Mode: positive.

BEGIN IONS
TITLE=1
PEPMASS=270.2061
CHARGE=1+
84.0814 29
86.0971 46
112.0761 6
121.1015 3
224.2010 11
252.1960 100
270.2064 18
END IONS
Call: Ion C15H28NO3+, likely [M+H]+ of C15H27NO3; structure open. Likely class: Fatty Acyls. Estimated probability 1.00. It comes off at 4.6 min.
Ranked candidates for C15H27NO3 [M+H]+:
10-oxo-10-piperidin-1-yldecanoic acid, O=C(O)CCCCCCCCC(=O)N1CCCCC1 (in silico), p=0.21
not listed, p=0.79
Peak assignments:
84.0814 C5H10N+
86.0971 C5H12N+
112.0761 C6H10NO+
224.2010 C14H26NO+ (CH2O2 lost)
252.1960 C15H26NO2+ (H2O lost)
270.2064 C15H28NO3+ (precursor)

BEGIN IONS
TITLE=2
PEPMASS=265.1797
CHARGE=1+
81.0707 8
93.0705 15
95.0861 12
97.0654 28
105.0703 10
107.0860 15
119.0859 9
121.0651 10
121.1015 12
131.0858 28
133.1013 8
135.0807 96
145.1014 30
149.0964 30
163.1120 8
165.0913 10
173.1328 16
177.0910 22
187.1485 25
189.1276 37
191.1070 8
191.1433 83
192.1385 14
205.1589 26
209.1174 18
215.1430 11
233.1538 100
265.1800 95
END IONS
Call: Ion C16H25O3+, likely [M+H]+ of C16H24O3; structure open. Estimated probability 0.74. It comes off at 4.6 min.
Peak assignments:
81.0707 C6H9+
93.0705 C7H9+
95.0861 C7H11+
97.0654 C6H9O+
105.0703 C8H9+
107.0860 C8H11+
119.0859 C9H11+
121.0651 C8H9O+
121.1015 C9H13+
131.0858 C10H11+
133.1013 C10H13+
135.0807 C9H11O+
145.1014 C11H13+
149.0964 C10H13O+
163.1120 C11H15O+
165.0913 C10H13O2+
173.1328 C13H17+ (C3H8O3 lost)
177.0910 C11H13O2+ (C5H12O lost)
187.1485 C14H19+ (C2H6O3 lost)
189.1276 C13H17O+ (C3H8O2 lost)
191.1070 C12H15O2+ (C4H10O lost)
191.1433 C13H19O+ (C3H6O2 lost)
205.1589 C14H21O+ (C2H4O2 lost)
209.1174 C12H17O3+ (C4H8 lost)
233.1538 C15H21O2+ (CH4O lost)
265.1800 C16H25O3+ (precursor)

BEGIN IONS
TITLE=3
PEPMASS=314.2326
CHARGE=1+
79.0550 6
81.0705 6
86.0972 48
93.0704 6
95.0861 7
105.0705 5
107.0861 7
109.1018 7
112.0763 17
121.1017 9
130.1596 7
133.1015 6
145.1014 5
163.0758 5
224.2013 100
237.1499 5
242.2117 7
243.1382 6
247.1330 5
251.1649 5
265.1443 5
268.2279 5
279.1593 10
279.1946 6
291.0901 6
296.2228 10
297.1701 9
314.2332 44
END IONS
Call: Ion formula C17H32NO4+; adduct and structure open. Estimated probability 0.98. It comes off at 4.8 min.
Peak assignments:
79.0550 C6H7+
81.0705 C6H9+
86.0972 C5H12N+
93.0704 C7H9+
95.0861 C7H11+
105.0705 C8H9+
107.0861 C8H11+
109.1018 C8H13+
112.0763 C6H10NO+
121.1017 C9H13+
130.1596 C8H20N+
133.1015 C10H13+
145.1014 C11H13+
163.0758 C10H11O2+
224.2013 C14H26NO+ (C3H6O3 lost)
237.1499 C14H21O3+ (C3H11NO lost)
242.2117 C14H28NO2+ (C3H4O2 lost)
251.1649 C15H23O3+ (C2H9NO lost)
268.2279 C16H30NO2+ (CH2O2 lost)
296.2228 C17H30NO3+ (H2O lost)
314.2332 C17H32NO4+ (precursor)

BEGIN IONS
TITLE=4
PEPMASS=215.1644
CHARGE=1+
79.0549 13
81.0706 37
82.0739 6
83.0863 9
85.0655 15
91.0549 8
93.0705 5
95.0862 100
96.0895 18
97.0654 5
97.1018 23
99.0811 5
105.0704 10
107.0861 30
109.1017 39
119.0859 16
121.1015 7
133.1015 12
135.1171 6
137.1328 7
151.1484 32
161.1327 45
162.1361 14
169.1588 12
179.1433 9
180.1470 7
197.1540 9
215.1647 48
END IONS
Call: Ion C12H23O3+, likely [M+H]+ of C12H22O3; structure open. Estimated probability 0.87. It comes off at 4.8 min.
Peak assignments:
79.0549 C6H7+
81.0706 C6H9+
83.0863 C6H11+
85.0655 C5H9O+
91.0549 C7H7+
93.0705 C7H9+
95.0862 C7H11+
97.0654 C6H9O+
97.1018 C7H13+
99.0811 C6H11O+
105.0704 C8H9+
107.0861 C8H11+
109.1017 C8H13+
119.0859 C9H11+ (C3H12O3 lost)
121.1015 C9H13+ (C3H10O3 lost)
133.1015 C10H13+ (C2H10O3 lost)
135.1171 C10H15+ (C2H8O3 lost)
137.1328 C10H17+ (C2H6O3 lost)
151.1484 C11H19+ (CH2O2 + H2O lost)
161.1327 C12H17+ (3 H2O lost)
169.1588 C11H21O+ (CH2O2 lost)
179.1433 C12H19O+ (2 H2O lost)
197.1540 C12H21O2+ (H2O lost)
215.1647 C12H23O3+ (precursor)

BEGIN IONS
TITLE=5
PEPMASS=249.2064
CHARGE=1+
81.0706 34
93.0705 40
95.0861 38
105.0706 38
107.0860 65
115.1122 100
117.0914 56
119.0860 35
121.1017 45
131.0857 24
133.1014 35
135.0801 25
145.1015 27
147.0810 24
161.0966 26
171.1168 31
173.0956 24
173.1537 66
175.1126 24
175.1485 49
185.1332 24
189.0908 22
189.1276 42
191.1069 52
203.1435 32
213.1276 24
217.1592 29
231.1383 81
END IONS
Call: Ion C13H29O4+, likely [M+H]+ of C13H28O4; structure open. Likely class: Organooxygen compounds. Estimated probability 0.93. It comes off at 4.7 min.
Peak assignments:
81.0706 C6H9+
93.0705 C7H9+
95.0861 C7H11+
105.0706 C8H9+
107.0860 C8H11+
115.1122 C7H15O+
117.0914 C6H13O2+
119.0860 C9H11+
121.1017 C9H13+
133.1014 C10H13+
173.1537 C10H21O2+ (C3H8O2 lost)

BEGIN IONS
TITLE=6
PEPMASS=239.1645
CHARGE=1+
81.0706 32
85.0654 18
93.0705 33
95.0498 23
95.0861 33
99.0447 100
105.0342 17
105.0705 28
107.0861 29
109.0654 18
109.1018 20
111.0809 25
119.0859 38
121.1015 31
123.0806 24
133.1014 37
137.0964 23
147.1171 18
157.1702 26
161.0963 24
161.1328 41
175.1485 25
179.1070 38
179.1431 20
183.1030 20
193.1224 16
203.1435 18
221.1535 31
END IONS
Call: Ion formula C14H23O3+; adduct and structure open. Estimated probability 1.00. It comes off at 4.8 min.
Peak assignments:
81.0706 C6H9+
85.0654 C5H9O+
93.0705 C7H9+
95.0498 C6H7O+
95.0861 C7H11+
99.0447 C5H7O2+
105.0342 C7H5O+
105.0705 C8H9+
107.0861 C8H11+
109.0654 C7H9O+
109.1018 C8H13+
111.0809 C7H11O+
119.0859 C9H11+
121.1015 C9H13+
123.0806 C8H11O+
133.1014 C10H13+
137.0964 C9H13O+
147.1171 C11H15+ (C3H8O3 lost)
161.0963 C11H13O+ (C3H10O2 lost)
161.1328 C12H17+ (C2H6O3 lost)
175.1485 C13H19+ (CH2O2 + H2O lost)
179.1070 C11H15O2+ (C3H8O lost)
179.1431 C12H19O+ (C2H4O2 lost)
183.1030 C10H15O3+ (C4H8 lost)
193.1224 C12H17O2+ (C2H6O lost)
203.1435 C14H19O+ (2 H2O lost)

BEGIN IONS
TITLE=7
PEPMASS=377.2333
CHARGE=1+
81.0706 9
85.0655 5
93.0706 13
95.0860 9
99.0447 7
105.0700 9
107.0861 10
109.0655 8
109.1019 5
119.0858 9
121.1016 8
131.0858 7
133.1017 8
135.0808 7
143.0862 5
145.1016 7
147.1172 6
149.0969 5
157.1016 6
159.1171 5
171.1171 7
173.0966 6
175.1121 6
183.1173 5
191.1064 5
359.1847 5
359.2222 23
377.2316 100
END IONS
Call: Unknown. It comes off at 4.7 min.

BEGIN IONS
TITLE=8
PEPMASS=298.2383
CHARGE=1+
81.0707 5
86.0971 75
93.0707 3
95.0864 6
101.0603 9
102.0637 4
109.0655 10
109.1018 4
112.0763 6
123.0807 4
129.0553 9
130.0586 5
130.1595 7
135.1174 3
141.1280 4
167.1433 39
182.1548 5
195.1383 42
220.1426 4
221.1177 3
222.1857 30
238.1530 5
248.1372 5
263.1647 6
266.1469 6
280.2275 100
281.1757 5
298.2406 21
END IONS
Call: Ion formula C17H32NO3+; adduct and structure open. Estimated probability 0.99. It comes off at 4.7 min.
Peak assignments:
81.0707 C6H9+
86.0971 C5H12N+
95.0864 C7H11+
101.0603 C5H9O2+
109.0655 C7H9O+
112.0763 C6H10NO+
123.0807 C8H11O+
129.0553 C6H9O3+
130.1595 C8H20N+
167.1433 C11H19O+
182.1548 C11H20NO+
195.1383 C12H19O2+
222.1857 C14H24NO+ (C3H8O2 lost)
280.2275 C17H30NO2+ (H2O lost)
298.2406 C17H32NO3+ (precursor)

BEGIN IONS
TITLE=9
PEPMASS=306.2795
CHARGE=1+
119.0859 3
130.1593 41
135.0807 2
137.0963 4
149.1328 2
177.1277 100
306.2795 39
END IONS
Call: Ion C20H36NO+, likely [M+H]+ of C20H35NO; structure open. Likely class: Benzene and substituted derivatives. Estimated probability 0.78. It comes off at 4.7 min.
Ranked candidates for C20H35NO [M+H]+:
2-tert-butyl-6-[(dibutylamino)methyl]-4-methylphenol, CCCCN(CCCC)Cc1cc(C)cc(C(C)(C)C)c1O, p=0.34
2-tert-butyl-4-[(dibutylamino)methyl]-6-methylphenol, CCCCN(CCCC)Cc1cc(C)c(O)c(C(C)(C)C)c1, p=0.04
not listed, p=0.62
Peak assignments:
130.1593 C8H20N+
137.0963 C9H13O+
177.1277 C12H17O+
306.2795 C20H36NO+ (precursor)

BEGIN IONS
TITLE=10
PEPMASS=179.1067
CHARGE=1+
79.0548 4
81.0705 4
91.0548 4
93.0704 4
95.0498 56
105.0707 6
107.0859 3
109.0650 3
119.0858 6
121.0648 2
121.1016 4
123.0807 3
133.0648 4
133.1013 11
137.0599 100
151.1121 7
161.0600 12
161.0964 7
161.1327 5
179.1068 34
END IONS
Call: Ion formula C11H15O2+; adduct and structure open. Estimated probability 1.00. It comes off at 4.6 min.
Peak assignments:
81.0705 C6H9+ (C5H6O2 lost)
95.0498 C6H7O+ (C5H8O lost)
105.0707 C8H9+ (C3H6O2 lost)
119.0858 C9H11+ (C2H4O2 lost)
121.1016 C9H13+ (C2H2O2 lost)
133.1013 C10H13+ (CH2O2 lost)
137.0599 C8H9O2+ (C3H6 lost)
151.1121 C10H15O+ (CO lost)
161.0964 C11H13O+ (H2O lost)
179.1068 C11H15O2+ (precursor)

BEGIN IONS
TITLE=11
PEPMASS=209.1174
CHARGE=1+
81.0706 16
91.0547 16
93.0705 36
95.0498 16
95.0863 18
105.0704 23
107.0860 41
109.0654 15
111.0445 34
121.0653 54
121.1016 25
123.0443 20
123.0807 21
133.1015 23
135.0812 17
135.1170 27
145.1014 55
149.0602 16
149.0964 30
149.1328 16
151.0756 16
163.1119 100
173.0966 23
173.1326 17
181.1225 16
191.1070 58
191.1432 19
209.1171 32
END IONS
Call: Ion formula C12H17O3+; adduct and structure open. Estimated probability 0.99. It comes off at 4.7 min.
Peak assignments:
81.0706 C6H9+
91.0547 C7H7+
93.0705 C7H9+
95.0498 C6H7O+
95.0863 C7H11+
105.0704 C8H9+
107.0860 C8H11+
109.0654 C7H9O+
111.0445 C6H7O2+ (C6H10O lost)
121.0653 C8H9O+ (C4H8O2 lost)
121.1016 C9H13+ (C3H4O3 lost)
123.0443 C7H7O2+ (C5H10O lost)
123.0807 C8H11O+ (C4H6O2 lost)
133.1015 C10H13+ (C2H4O3 lost)
135.0812 C9H11O+ (C3H6O2 lost)
135.1170 C10H15+ (C2H2O3 lost)
145.1014 C11H13+ (CH2O2 + H2O lost)
149.0602 C9H9O2+ (C3H8O lost)
149.0964 C10H13O+ (C2H4O2 lost)
151.0756 C9H11O2+ (C3H6O lost)
163.1119 C11H15O+ (CH2O2 lost)
173.0966 C12H13O+ (2 H2O lost)
181.1225 C11H17O2+ (CO lost)
191.1070 C12H15O2+ (H2O lost)
209.1171 C12H17O3+ (precursor)

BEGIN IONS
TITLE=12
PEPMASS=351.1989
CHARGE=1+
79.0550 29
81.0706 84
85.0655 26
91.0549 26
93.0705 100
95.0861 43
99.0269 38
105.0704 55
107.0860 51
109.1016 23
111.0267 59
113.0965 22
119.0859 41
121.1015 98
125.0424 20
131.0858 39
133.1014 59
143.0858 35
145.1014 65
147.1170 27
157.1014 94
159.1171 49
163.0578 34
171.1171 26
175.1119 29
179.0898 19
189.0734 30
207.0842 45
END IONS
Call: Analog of 7-hydroxy-1,4a-dimethyl-9-oxo-7-propan-2-yl-2,3,4,4b,5,6,10,10a-octahydrophenanthrene-1-carboxylic acid (CC(C)C1(O)C=C2C(=O)CC3C(C)(C(=O)O)CCCC3(C)C2CC1); mass difference +15.9772, +S -O. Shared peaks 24, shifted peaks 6. Ion C20H31O3S+, neutral C20H30O3S. Treat the relationship as a lead only. It comes off at 4.7 min.
Peak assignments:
79.0550 C6H7+
81.0706 C6H9+
91.0549 C7H7+
93.0705 C7H9+
95.0861 C7H11+
105.0704 C8H9+
107.0860 C8H11+
109.1016 C8H13+
111.0267 C6H7S+
119.0859 C9H11+
121.1015 C9H13+
125.0424 C7H9S+
131.0858 C10H11+
133.1014 C10H13+
143.0858 C11H11+
145.1014 C11H13+
147.1170 C11H15+
157.1014 C12H13+
159.1171 C12H15+
163.0578 C10H11S+
171.1171 C13H15+

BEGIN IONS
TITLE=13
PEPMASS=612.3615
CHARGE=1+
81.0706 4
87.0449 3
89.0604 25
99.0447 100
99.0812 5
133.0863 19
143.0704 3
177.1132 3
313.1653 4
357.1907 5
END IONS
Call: Ion C28H54NO13+, likely [M+NH4]+ of C28H50O13; structure open. Likely class: Carboxylic acids and derivatives. Estimated probability 0.99. It comes off at 4.7 min.
Peak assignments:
81.0706 C6H9+
89.0604 C4H9O2+
99.0447 C5H7O2+
99.0812 C6H11O+
133.0863 C6H13O3+
313.1653 C16H25O6+

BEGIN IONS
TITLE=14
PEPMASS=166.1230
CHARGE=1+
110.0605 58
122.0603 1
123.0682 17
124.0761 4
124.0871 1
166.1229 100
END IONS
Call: Ion formula C10H16NO+; adduct and structure open. Estimated probability 1.00. It comes off at 4.7 min.
Peak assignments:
110.0605 C6H8NO+ (C4H8 lost)
123.0682 C7H9NO+•
124.0761 C7H10NO+ (C3H6 lost)
166.1229 C10H16NO+ (precursor)

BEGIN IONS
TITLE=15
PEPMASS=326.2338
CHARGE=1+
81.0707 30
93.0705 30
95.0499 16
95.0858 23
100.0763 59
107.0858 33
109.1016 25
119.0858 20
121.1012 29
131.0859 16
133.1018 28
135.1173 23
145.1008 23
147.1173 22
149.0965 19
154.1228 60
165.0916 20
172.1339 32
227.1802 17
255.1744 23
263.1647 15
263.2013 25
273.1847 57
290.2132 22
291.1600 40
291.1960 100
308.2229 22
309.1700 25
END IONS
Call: Ion formula C18H32NO4+; adduct and structure open. Estimated probability 1.00. It comes off at 4.6 min.
Peak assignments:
81.0707 C6H9+
93.0705 C7H9+
95.0499 C6H7O+
95.0858 C7H11+
100.0763 C5H10NO+
107.0858 C8H11+
109.1016 C8H13+
119.0858 C9H11+
121.1012 C9H13+
131.0859 C10H11+
133.1018 C10H13+
135.1173 C10H15+
145.1008 C11H13+
147.1173 C11H15+
149.0965 C10H13O+
154.1228 C9H16NO+
165.0916 C10H13O2+
172.1339 C9H18NO2+
227.1802 C17H23+ (CH9NO4 lost)
255.1744 C18H23O+ (H9NO3 lost)
263.1647 C16H23O3+ (C2H9NO lost)
263.2013 C17H27O2+ (CH5NO2 lost)
290.2132 C18H28NO2+ (2 H2O lost)
291.1960 C18H27O3+ (H2O + NH3 lost)
308.2229 C18H30NO3+ (H2O lost)

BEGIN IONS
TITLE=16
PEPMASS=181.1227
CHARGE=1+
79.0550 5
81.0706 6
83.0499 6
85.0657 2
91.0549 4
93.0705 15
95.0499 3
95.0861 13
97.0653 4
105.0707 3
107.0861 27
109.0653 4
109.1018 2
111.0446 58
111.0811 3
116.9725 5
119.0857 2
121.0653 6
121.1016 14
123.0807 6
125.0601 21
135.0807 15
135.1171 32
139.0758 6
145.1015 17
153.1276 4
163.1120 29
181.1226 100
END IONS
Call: Ion formula C11H17O2+; adduct and structure open. Estimated probability 1.00. It comes off at 4.7 min.
Peak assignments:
79.0550 C6H7+
81.0706 C6H9+
83.0499 C5H7O+ (C6H10O lost)
91.0549 C7H7+ (C4H10O2 lost)
93.0705 C7H9+ (C4H8O2 lost)
95.0499 C6H7O+ (C5H10O lost)
95.0861 C7H11+ (C4H6O2 lost)
97.0653 C6H9O+ (C5H8O lost)
105.0707 C8H9+ (C3H8O2 lost)
107.0861 C8H11+ (C3H6O2 lost)
109.0653 C7H9O+ (C4H8O lost)
109.1018 C8H13+ (C3H4O2 lost)
111.0446 C6H7O2+ (C5H10 lost)
111.0811 C7H11O+ (C4H6O lost)
119.0857 C9H11+ (C2H6O2 lost)
121.0653 C8H9O+ (C3H8O lost)
121.1016 C9H13+ (C2H4O2 lost)
123.0807 C8H11O+ (C3H6O lost)
125.0601 C7H9O2+ (C4H8 lost)
135.0807 C9H11O+ (C2H6O lost)
135.1171 C10H15+ (CH2O2 lost)
139.0758 C8H11O2+ (C3H6 lost)
145.1015 C11H13+ (2 H2O lost)
153.1276 C10H17O+ (CO lost)
163.1120 C11H15O+ (H2O lost)
181.1226 C11H17O2+ (precursor)

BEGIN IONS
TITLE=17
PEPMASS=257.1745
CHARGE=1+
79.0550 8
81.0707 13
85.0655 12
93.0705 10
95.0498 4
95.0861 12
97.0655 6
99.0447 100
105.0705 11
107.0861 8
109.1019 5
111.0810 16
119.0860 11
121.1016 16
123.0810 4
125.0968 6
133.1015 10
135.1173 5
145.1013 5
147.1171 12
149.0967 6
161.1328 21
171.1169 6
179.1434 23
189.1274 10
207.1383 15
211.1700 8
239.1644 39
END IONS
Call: Ion formula C14H25O4+; adduct and structure open. Estimated probability 1.00. It comes off at 4.8 min.
Peak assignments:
79.0550 C6H7+
81.0707 C6H9+
85.0655 C5H9O+
93.0705 C7H9+
95.0498 C6H7O+
95.0861 C7H11+
97.0655 C6H9O+
99.0447 C5H7O2+
105.0705 C8H9+
107.0861 C8H11+
109.1019 C8H13+
111.0810 C7H11O+
119.0860 C9H11+
121.1016 C9H13+
123.0810 C8H11O+
125.0968 C8H13O+
133.1015 C10H13+
135.1173 C10H15+
145.1013 C11H13+
147.1171 C11H15+
161.1328 C12H17+ (C2H8O4 lost)
171.1169 C13H15+ (CH10O4 lost)
179.1434 C12H19O+ (C2H6O3 lost)
189.1274 C13H17O+ (CH8O3 lost)
207.1383 C13H19O2+ (CH6O2 lost)
211.1700 C13H23O2+ (CH2O2 lost)
239.1644 C14H23O3+ (H2O lost)

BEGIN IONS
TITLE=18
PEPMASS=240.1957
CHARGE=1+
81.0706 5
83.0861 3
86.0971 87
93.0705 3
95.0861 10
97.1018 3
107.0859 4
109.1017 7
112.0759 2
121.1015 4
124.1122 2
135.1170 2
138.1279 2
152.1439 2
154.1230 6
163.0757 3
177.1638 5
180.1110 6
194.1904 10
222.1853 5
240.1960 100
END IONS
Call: Ion formula C14H26NO2+; adduct and structure open. Estimated probability 0.99. It comes off at 4.6 min.
Peak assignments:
81.0706 C6H9+
86.0971 C5H12N+
95.0861 C7H11+
107.0859 C8H11+
109.1017 C8H13+
121.1015 C9H13+
154.1230 C9H16NO+ (C5H10O lost)
177.1638 C13H21+ (CH5NO2 lost)
194.1904 C13H24N+ (CH2O2 lost)
222.1853 C14H24NO+ (H2O lost)
240.1960 C14H26NO2+ (precursor)

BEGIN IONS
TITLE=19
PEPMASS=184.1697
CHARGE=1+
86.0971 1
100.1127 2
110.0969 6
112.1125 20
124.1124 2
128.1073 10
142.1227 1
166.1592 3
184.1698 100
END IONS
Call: Ion C11H22NO+, likely [M+H]+ of C11H21NO; structure open. Estimated probability 0.97. It comes off at 4.6 min.
Peak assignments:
86.0971 C5H12N+ (C6H10O lost)
100.1127 C6H14N+ (C5H8O lost)
110.0969 C7H12N+ (C4H10O lost)
112.1125 C7H14N+ (C4H8O lost)
124.1124 C8H14N+ (C3H8O lost)
128.1073 C7H14NO+ (C4H8 lost)
142.1227 C8H16NO+ (C3H6 lost)
166.1592 C11H20N+ (H2O lost)
184.1698 C11H22NO+ (precursor)

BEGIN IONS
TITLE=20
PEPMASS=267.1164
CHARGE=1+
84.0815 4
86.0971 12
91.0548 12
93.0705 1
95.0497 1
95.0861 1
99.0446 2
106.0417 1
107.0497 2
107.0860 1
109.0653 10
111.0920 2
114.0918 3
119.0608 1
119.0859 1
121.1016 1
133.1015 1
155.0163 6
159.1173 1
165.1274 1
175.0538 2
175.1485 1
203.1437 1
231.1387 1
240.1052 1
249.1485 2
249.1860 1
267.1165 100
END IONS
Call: Ion C13H19N2O2S+, likely [M+H]+ of C13H18N2O2S; structure open. Likely class: Benzene and substituted derivatives. Estimated probability 0.94. It comes off at 4.8 min.
Ranked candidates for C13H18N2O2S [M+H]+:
Cc1ccc(S(=O)(=O)N=CN2CCCCC2)cc1, p=0.13
not listed, p=0.87
Peak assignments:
84.0815 C5H10N+
86.0971 C5H12N+
91.0548 C7H7+
93.0705 C7H9+
95.0497 C6H7O+
95.0861 C7H11+
99.0446 C5H7O2+
107.0497 C7H7O+
107.0860 C8H11+
109.0653 C7H9O+
111.0920 C6H11N2+
114.0918 C6H12NO+
119.0608 C7H7N2+
119.0859 C9H11+
121.1016 C9H13+
133.1015 C10H13+
155.0163 C7H7O2S+
159.1173 C12H15+
165.1274 C11H17O+
175.0538 C6H11N2O2S+ (C7H8 lost)
175.1485 C13H19+ (N2O2S lost)
267.1165 C13H19N2O2S+ (precursor)

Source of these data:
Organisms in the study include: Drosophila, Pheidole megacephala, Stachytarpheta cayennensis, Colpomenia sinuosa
Acquired on: Q Exactive
This injection: latitude and longitude as deposited: 21.64 N, 158.07 W; material: seawater dissolved organic matter; method: C18 reverse phase, positive mode, Q Exactive; extract: methanol (100%)
Title: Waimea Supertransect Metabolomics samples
